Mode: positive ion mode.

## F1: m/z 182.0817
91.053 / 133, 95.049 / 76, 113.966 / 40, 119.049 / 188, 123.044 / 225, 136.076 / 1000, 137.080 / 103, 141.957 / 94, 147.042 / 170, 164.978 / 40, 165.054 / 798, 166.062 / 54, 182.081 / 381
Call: Neutral losses: H3N (ammonia) to 165.054, CH2O2 (formic acid (or H2O + CO)) to 136.076. Diagnostic: 136.076 tyrosine immonium. Level 2: Tyrosine | C9H11NO3 | [M+H]+ | C(c1ccc(O)cc1)C(N)C(=O)O. Eluted at 0.4 min.

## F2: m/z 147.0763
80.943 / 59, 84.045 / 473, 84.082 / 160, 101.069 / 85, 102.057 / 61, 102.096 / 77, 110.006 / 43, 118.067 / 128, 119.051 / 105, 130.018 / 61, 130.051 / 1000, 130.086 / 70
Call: The precursor loses H3N (ammonia) to 130.051. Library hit: Glutamine; C5H10N2O3; [M+H]+; C(=O)(O)C(N)CCC(=N)O. Eluted at 0.5 min.

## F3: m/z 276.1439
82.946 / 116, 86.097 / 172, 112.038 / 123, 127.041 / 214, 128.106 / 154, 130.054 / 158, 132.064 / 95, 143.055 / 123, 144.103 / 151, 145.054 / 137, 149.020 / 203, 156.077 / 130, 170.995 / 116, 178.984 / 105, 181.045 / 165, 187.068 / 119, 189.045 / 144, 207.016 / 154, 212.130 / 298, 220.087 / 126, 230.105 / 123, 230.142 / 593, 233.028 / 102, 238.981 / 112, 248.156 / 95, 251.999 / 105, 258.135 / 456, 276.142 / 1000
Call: Unknown. Eluted at 0.6 min.

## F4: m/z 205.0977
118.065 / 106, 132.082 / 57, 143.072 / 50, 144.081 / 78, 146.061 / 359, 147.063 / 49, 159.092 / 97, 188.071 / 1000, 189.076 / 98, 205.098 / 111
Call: Main product ions: 188.071 C11H10NO2+, 146.061 C9H8NO+, 118.065 C8H8N+. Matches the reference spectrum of Tryptophan. Formula C11H12N2O2, ion [M+H]+, structure c1cccc2[nH]cc(CC(N)C(=O)O)c12. The spectrum does not separate it from O=C(O)CNCc1c[nH]c2ccccc12. Eluted at 0.6 min.

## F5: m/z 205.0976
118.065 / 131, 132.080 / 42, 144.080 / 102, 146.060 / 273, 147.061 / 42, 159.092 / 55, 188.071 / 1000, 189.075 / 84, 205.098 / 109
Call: Fragment formulas: 188.071 C11H10NO2+, 159.092 C10H11N2+, 146.060 C9H8NO+, 144.080 C10H10N+, 132.080 C9H10N+, 118.065 C8H8N+. Level 2: Tryptophan | C11H12N2O2 | [M+H]+ | OC(=O)C(N)Cc1c[nH]c2ccccc12 Ambiguous: O=C(O)CNCc1c[nH]c2ccccc12 fits too. Eluted at 0.7 min.

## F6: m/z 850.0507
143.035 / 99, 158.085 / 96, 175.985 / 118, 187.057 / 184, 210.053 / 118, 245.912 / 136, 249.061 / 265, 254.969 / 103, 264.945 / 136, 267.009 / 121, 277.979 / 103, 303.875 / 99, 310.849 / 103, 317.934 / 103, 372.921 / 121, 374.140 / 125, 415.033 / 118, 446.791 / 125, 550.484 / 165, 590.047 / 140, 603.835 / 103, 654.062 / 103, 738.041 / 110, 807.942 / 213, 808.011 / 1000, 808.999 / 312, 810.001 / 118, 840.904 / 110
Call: Not annotated. Eluted at 0.9 min.

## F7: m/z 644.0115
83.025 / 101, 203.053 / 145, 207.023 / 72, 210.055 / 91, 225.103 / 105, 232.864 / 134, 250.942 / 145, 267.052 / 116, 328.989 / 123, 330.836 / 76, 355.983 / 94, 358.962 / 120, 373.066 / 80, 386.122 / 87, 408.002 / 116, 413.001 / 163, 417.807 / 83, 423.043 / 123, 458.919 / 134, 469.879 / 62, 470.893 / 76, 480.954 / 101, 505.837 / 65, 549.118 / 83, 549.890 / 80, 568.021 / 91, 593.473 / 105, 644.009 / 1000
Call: No confident match or formula. Eluted at 1.0 min.

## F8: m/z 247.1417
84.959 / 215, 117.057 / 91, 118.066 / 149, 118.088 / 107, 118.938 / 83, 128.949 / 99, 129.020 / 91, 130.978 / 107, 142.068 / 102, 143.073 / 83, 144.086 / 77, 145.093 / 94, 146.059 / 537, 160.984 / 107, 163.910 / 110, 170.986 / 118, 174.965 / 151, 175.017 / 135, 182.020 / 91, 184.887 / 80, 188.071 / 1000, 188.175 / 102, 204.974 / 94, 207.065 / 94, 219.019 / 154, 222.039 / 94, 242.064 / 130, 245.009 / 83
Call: No annotation. Eluted at 1.0 min.

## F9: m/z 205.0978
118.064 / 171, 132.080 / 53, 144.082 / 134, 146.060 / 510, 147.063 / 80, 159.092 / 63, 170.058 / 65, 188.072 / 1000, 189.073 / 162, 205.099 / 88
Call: Peaks explained: 188.072 C11H10NO2+, 159.092 C10H11N2+, 146.060 C9H8NO+, 132.080 C9H10N+, 118.064 C8H8N+. Neutral formula C11H12N2O2 ([M+H]+); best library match Tryptophan, SMILES NC(Cc1c[nH]c2ccccc12)C(=O)O. Could also be O=C(O)CNCc1c[nH]c2ccccc12. Eluted at 1.2 min.

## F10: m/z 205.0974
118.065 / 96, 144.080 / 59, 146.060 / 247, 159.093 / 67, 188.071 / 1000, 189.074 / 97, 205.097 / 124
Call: Fragment formulas: 188.071 C11H10NO2+, 146.060 C9H8NO+, 118.065 C8H8N+. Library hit: Tryptophan; C11H12N2O2; [M+H]+; NC(Cc1c[nH]c2ccccc12)C(=O)O. The spectrum does not separate it from O=C(O)CNCc1c[nH]c2ccccc12. Eluted at 1.2 min.

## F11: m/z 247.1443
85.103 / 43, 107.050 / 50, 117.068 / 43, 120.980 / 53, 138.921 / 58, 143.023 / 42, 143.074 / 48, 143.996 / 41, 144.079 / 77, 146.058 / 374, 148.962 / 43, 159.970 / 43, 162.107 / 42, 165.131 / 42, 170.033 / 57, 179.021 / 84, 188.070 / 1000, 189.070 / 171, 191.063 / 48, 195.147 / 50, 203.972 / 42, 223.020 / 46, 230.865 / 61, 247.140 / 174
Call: Main product ions: 188.070 C11H10NO2+, 107.050 C7H7O+. The ion is C14H19N2O2+. (p = 0.97). Eluted at 1.6 min.

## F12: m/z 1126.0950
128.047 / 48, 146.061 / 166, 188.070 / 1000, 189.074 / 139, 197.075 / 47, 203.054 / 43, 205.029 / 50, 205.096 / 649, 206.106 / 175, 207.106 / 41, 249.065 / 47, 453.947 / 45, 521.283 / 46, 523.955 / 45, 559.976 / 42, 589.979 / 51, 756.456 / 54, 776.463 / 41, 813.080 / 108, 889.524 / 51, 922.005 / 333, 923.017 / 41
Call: No confident match or formula. Eluted at 1.6 min.

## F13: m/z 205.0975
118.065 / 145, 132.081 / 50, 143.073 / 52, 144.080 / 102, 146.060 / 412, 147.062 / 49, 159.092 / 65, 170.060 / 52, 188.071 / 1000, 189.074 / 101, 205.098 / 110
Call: Assigned ions: 188.071 C11H10NO2+, 170.060 C11H8NO+, 159.092 C10H11N2+, 146.060 C9H8NO+, 144.080 C10H10N+, 118.065 C8H8N+. [M+H]+ of Tryptophan (C11H12N2O2); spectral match. NC(Cc1c[nH]c2ccccc12)C(=O)O Ambiguous: O=C(O)CNCc1c[nH]c2ccccc12 fits too. Eluted at 1.7 min.

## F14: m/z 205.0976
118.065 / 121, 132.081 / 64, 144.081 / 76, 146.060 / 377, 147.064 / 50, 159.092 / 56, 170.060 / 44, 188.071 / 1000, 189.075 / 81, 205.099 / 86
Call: Losses: H3N (ammonia) to 188.071. Neutral formula C11H12N2O2 ([M+H]+); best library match Tryptophan, SMILES NC(Cc1c[nH]c2ccccc12)C(=O)O. Could also be O=C(O)CNCc1c[nH]c2ccccc12. Eluted at 1.7 min.

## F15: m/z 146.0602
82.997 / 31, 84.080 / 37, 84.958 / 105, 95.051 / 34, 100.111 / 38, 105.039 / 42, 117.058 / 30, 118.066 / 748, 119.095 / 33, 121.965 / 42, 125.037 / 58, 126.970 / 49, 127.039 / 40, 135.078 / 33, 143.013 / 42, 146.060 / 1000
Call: The ion is C9H8NO+. May be an in-source fragment. (p = 0.95). Eluted at 1.9 min.

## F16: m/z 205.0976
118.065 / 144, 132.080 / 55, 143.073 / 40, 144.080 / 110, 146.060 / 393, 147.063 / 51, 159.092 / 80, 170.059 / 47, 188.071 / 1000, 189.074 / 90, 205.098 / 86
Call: Neutral formula C11H12N2O2 ([M+H]+); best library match Tryptophan, SMILES NC(Cc1c[nH]c2ccccc12)C(=O)O. Ambiguous: O=C(O)CNCc1c[nH]c2ccccc12 fits too. Eluted at 1.9 min.

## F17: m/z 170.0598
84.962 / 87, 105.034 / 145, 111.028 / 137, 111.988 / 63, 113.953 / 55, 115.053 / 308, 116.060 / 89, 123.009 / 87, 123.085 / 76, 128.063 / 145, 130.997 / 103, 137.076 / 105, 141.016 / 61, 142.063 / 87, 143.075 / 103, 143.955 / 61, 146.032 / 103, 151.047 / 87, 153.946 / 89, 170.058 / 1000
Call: No confident match or formula. Eluted at 2.0 min.

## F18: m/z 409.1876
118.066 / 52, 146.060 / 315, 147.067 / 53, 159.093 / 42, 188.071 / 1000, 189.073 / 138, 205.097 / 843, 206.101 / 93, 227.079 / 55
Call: Assigned ions: 205.097 C11H13N2O2+, 188.071 C11H10NO2+. The ion is C22H25N4O4+. Likely class: Indoles and derivatives. (p = 0.99). Eluted at 2.0 min.

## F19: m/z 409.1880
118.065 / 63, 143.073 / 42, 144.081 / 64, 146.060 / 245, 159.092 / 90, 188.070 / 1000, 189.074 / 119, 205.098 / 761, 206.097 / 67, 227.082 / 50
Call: Main product ions: 206.097 C15H12N+, 205.098 C11H13N2O2+, 188.070 C11H10NO2+, 159.092 C10H11N2+, 146.060 C9H8NO+, 144.081 C10H10N+. The ion is C22H25N4O4+. (p = 0.99). Eluted at 2.0 min.

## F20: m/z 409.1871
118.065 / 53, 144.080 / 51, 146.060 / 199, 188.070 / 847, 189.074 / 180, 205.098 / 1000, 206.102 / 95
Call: Main product ions: 205.098 C11H13N2O2+, 188.070 C11H10NO2+. The ion is C22H25N4O4+. (p = 0.99). Eluted at 2.0 min.

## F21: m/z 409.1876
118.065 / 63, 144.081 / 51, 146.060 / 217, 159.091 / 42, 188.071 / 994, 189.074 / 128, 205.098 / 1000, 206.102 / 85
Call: Peaks explained: 205.098 C11H13N2O2+, 188.071 C11H10NO2+, 146.060 C9H8NO+, 144.081 C10H10N+, 118.065 C8H8N+. The ion is C22H25N4O4+. (p = 0.99). Eluted at 2.1 min.

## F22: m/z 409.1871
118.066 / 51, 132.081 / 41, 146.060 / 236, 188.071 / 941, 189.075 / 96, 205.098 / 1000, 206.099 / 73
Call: Assigned ions: 205.098 C11H13N2O2+, 188.071 C11H10NO2+. The ion is C22H25N4O4+. (p = 0.99). Eluted at 2.1 min.

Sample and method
Sample origin: Homo sapiens
Instrument: maXis 4G
Study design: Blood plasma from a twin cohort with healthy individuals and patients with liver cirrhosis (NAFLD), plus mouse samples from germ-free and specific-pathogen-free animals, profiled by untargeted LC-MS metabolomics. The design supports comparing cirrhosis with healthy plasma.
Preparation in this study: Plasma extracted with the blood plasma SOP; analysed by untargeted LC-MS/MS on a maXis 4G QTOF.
Clinical group: healthy
Material: blood plasma
Title: Nobel twin study blood plasma
Repository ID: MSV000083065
